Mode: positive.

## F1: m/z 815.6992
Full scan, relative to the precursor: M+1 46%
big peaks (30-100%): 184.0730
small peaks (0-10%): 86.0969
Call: Lipid SM 42:1;O2 (C47H95N2O6P, [M+H]+); chains and positions are not fixed. It comes off at 849 s. Energy setting: 25.
Fragment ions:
  86.0969 C5H12N+
  184.0730 C5H15NO4P+

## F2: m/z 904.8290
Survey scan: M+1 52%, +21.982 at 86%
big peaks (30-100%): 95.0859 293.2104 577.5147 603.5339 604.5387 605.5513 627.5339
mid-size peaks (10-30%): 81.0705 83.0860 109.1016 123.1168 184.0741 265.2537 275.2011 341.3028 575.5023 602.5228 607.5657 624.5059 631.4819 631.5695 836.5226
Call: triacylglycerol; TG 54:2; C57H106O6; [M+NH4]+. Sum composition; the individual chains are not resolved. It comes off at 849 s. Energy setting: 25.
Fragment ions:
  81.0705 C6H9+
  83.0860 C6H11+
  95.0859 C7H11+
  109.1016 C8H13+
  123.1168 C9H15+
  265.2537 C18H33O+
  275.2011 C18H27O2+
  293.2104 C18H29O3+
  575.5023 C37H67O4+
  603.5339 C39H71O4+
  605.5513 C39H73O4+
  607.5657 C39H75O4+
  631.5695 C41H75O4+

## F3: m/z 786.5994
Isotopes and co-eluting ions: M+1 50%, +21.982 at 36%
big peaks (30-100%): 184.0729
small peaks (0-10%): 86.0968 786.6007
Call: The ion is C44H85NO8P+. Class: Glycerophospholipids. It comes off at 857 s. Energy setting: 25.
Fragment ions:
  184.0729 C5H15NO4P+
  786.6007 C44H85NO8P+ precursor

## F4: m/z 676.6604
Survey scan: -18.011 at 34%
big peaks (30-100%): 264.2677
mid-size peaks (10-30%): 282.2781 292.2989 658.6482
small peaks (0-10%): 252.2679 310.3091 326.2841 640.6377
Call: ceramide; Cer 18:1;O2/26:1; C44H85NO3; [M+H]+. It comes off at 858 s. Energy setting: 25.
Fragment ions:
  252.2679 C17H34N+
  326.2841 C23H36N+
  658.6482 C44H84NO2+ (H2O lost)

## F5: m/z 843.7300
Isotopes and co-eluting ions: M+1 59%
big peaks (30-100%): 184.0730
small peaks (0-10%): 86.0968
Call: The ion is C49H100N2O6P+. It comes off at 851 s. Energy setting: 25.
Fragment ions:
  184.0730 C5H15NO4P+

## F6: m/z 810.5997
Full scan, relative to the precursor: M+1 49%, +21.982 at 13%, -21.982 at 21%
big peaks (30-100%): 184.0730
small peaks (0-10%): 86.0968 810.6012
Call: Ion C46H85NO8P+, likely [M+H]+ of C46H84NO8P; structure open. Class: Glycerophospholipids. It comes off at 856 s. Energy setting: 25.
Fragment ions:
  86.0968 C5H12N+
  184.0730 C5H15NO4P+
  810.6012 C46H85NO8P+ precursor

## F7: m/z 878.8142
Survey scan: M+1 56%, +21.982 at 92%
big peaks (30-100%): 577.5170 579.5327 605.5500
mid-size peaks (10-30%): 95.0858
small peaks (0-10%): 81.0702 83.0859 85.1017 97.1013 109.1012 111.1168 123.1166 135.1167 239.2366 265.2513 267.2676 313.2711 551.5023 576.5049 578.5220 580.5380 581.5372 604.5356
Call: triacylglycerol; TG 52:1; C55H104O6; [M+NH4]+. It comes off at 858 s. Energy setting: 25.
Fragment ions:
  81.0702 C6H9+
  83.0859 C6H11+
  85.1017 C6H13+
  95.0858 C7H11+
  97.1013 C7H13+
  109.1012 C8H13+
  111.1168 C8H15+
  123.1166 C9H15+
  239.2366 C16H31O+
  551.5023 C35H67O4+
  605.5500 C39H73O4+

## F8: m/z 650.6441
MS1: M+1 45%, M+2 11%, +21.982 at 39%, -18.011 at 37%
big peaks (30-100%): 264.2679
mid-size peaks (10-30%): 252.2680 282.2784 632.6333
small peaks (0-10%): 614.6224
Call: Cer 18:1;O2/24:0, C42H83NO3, [M+H]+; ceramide by its class-specific fragments. Double-bond positions are not determined. It comes off at 850 s. Energy setting: 25.
Fragment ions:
  252.2680 C17H34N+
  264.2679 C18H34N+
  282.2784 C18H36NO+
  632.6333 C42H82NO2+ (H2O lost)

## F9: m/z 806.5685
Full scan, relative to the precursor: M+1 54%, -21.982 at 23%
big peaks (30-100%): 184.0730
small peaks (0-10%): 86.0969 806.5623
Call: Lipid PC 38:6 (C46H80NO8P, [M+H]+); chains and positions are not fixed. It comes off at 855 s. Energy setting: 25.
Fragment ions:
  86.0969 C5H12N+
  184.0730 C5H15NO4P+
  806.5623 C46H81NO8P+ precursor

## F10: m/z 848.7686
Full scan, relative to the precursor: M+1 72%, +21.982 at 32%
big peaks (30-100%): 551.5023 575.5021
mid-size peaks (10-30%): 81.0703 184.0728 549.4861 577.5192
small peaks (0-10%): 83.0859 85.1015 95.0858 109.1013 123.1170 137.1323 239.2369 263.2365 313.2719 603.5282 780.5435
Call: [M+NH4]+ of TG 50:2, C53H98O6 (rule-based lipid annotation). It comes off at 850 s. Energy setting: 25.
Fragment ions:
  81.0703 C6H9+
  83.0859 C6H11+
  95.0858 C7H11+
  109.1013 C8H13+
  239.2369 C16H31O+
  263.2365 C18H31O+
  551.5023 C35H67O4+
  575.5021 C37H67O4+
  577.5192 C37H69O4+

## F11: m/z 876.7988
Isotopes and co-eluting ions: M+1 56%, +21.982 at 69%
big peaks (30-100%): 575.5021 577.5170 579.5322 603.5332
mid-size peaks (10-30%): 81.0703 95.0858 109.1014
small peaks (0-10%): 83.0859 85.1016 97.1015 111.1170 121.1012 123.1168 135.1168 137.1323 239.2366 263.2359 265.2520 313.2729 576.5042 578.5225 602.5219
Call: [M+NH4]+ of TG 52:2, C55H102O6 (rule-based lipid annotation). It comes off at 850 s. Energy setting: 25.
Fragment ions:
  81.0703 C6H9+
  83.0859 C6H11+
  85.1016 C6H13+
  95.0858 C7H11+
  97.1015 C7H13+
  109.1014 C8H13+
  121.1012 C9H13+
  123.1168 C9H15+
  135.1168 C10H15+
  239.2366 C16H31O+
  265.2520 C18H33O+
  575.5021 C37H67O4+
  603.5332 C39H71O4+

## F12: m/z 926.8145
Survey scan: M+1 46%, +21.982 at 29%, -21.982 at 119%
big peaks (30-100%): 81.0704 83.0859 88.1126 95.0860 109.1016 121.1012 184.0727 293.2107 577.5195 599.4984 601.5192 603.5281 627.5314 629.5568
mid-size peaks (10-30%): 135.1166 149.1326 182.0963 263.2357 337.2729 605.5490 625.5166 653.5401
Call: Precursor ion composition C59H108NO6+; no structure assigned. It comes off at 851 s. Energy setting: 25.
Fragment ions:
  81.0704 C6H9+
  83.0859 C6H11+
  88.1126 C5H14N+
  95.0860 C7H11+
  109.1016 C8H13+
  121.1012 C9H13+
  135.1166 C10H15+
  149.1326 C11H17+
  182.0963 C13H12N+
  184.0727 C9H12O4+•
  293.2107 C18H29O3+
  337.2729 C21H37O3+
  577.5195 C37H69O4+
  601.5192 C39H69O4+
  605.5490 C39H73O4+
  653.5401 C42H71NO4+•

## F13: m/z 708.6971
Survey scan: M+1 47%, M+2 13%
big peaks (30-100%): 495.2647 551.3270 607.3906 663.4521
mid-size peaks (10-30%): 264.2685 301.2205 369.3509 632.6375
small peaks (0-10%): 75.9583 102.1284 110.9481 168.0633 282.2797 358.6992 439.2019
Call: Unknown. It comes off at 857 s. Energy setting: 25.

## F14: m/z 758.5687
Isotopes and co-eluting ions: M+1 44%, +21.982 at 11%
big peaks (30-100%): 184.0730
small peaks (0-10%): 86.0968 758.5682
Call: Lipid PC 34:2 (C42H80NO8P, [M+H]+); chains and positions are not fixed. It comes off at 853 s. Energy setting: 25.
Fragment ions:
  184.0730 C5H15NO4P+
  758.5682 C42H81NO8P+ precursor

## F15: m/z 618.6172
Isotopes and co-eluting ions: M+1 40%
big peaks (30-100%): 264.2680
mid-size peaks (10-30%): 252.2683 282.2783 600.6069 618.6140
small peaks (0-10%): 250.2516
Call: ceramide; Cer 18:1;O2/23:0; C41H81NO3; [M+H-H2O]+. It comes off at 854 s. Energy setting: 25.
Fragment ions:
  252.2683 C17H34N+
  264.2680 C18H34N+
  600.6069 C41H78NO+ (H2O lost)
  618.6140 C41H80NO2+ precursor

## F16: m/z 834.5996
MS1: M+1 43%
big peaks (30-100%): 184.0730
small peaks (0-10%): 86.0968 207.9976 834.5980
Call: phosphatidylcholine; PC 40:6; C48H84NO8P; [M+H]+. It comes off at 849 s. Energy setting: 25.
Fragment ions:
  86.0968 C5H12N+
  184.0730 C5H15NO4P+
  834.5980 C48H85NO8P+ precursor

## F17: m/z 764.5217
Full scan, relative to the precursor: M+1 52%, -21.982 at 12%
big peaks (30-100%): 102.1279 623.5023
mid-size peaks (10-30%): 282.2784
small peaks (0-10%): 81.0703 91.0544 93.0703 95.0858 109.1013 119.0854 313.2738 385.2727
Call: Fragments are those of a phosphatidylethanolamine. Mass fits PE 38:6, C43H74NO8P, as [M+H]+. It comes off at 848 s. Energy setting: 25.
Fragment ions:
  81.0703 C6H9+
  91.0544 C7H7+
  95.0858 C7H11+
  102.1279 C6H16N+
  282.2784 C18H36NO+
  313.2738 C19H37O3+

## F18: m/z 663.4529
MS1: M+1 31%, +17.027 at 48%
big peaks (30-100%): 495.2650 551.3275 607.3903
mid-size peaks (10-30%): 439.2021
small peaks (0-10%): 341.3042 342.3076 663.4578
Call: Putatively Tris(2,4-di-tert-butylphenyl)phosphate (C42H63O4P, [M+H]+): CC(C)(C)c1ccc(OP(=O)(Oc2ccc(C(C)(C)C)cc2C(C)(C)C)Oc2ccc(C(C)(C)C)cc2C(C)(C)C)c(C(C)(C)C)c1. Belongs to Organic acids and derivatives / Organic phosphoric acids and derivatives. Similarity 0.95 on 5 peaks. It comes off at 852 s. Energy setting: 25.
Fragment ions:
  439.2021 C26H32O4P+
  495.2650 C30H40O4P+ (C12H24 lost)
  551.3275 C34H48O4P+ (C8H16 lost)
  607.3903 C38H56O4P+ (C4H8 lost)
  663.4578 C42H64O4P+ precursor

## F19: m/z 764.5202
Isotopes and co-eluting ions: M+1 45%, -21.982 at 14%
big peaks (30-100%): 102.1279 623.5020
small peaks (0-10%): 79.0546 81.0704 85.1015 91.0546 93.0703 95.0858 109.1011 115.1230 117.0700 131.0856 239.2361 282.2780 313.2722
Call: [M+H]+ of PE 38:6, C43H74NO8P (rule-based lipid annotation). It comes off at 858 s. Energy setting: 25.
Fragment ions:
  81.0704 C6H9+
  91.0546 C7H7+
  93.0703 C7H9+
  95.0858 C7H11+
  102.1279 C6H16N+

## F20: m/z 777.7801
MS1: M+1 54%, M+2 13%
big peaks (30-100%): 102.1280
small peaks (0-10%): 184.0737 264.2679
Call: Not annotated. It comes off at 852 s. Energy setting: 25.

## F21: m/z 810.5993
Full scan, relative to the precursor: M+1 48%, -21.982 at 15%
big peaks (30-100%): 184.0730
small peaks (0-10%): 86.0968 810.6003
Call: Ion C46H85NO8P+, likely [M+H]+ of C46H84NO8P; structure open. Class: Glycerophospholipids. It comes off at 849 s. Energy setting: 25.
Fragment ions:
  86.0968 C5H12N+
  184.0730 C5H15NO4P+
  810.6003 C46H85NO8P+ precursor

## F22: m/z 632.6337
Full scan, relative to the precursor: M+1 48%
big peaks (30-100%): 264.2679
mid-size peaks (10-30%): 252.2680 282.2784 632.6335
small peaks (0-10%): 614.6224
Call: The ion is C42H82NO2+. Class: Sphingolipids. It comes off at 855 s. Energy setting: 25.
Fragment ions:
  252.2680 C17H34N+
  264.2679 C18H34N+
  282.2784 C18H36NO+
  632.6335 C42H82NO2+ precursor

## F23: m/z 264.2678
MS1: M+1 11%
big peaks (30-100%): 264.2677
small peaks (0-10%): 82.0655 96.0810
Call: The ion is C18H34N+. It comes off at 858 s. Energy setting: 25.
Fragment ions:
  82.0655 C5H8N+ (C13H26 lost)
  96.0810 C6H10N+ (C12H24 lost)
  264.2677 C18H34N+ precursor

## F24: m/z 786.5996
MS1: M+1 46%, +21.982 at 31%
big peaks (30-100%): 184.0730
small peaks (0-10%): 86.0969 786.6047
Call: Fragments are those of a phosphatidylcholine. Mass fits PC 36:2, C44H84NO8P, as [M+H]+. It comes off at 849 s. Energy setting: 25.
Fragment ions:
  184.0730 C5H15NO4P+
  786.6047 C44H85NO8P+ precursor

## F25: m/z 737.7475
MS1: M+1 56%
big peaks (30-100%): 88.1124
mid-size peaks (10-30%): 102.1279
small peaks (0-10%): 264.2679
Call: C47H97N2O3+ fits the precursor and fragments; [M+H]+ of C47H96N2O3. Structure not assigned. It comes off at 849 s. Energy setting: 25.
Fragment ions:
  88.1124 C5H14N+
  102.1279 C6H16N+
  264.2679 C18H34N+

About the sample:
Species: Mus musculus
MS platform: Thermo Q Exactive Plus Orbitrap
Study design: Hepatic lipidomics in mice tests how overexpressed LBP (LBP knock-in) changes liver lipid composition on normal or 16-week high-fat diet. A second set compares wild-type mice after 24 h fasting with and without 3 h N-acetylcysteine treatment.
This injection: genotype: wild type; time: 3 h NAC; treatment: 24 h fasting then N-acetylcysteine; material: liver; method: positive mode, reversed phase C18
Dataset: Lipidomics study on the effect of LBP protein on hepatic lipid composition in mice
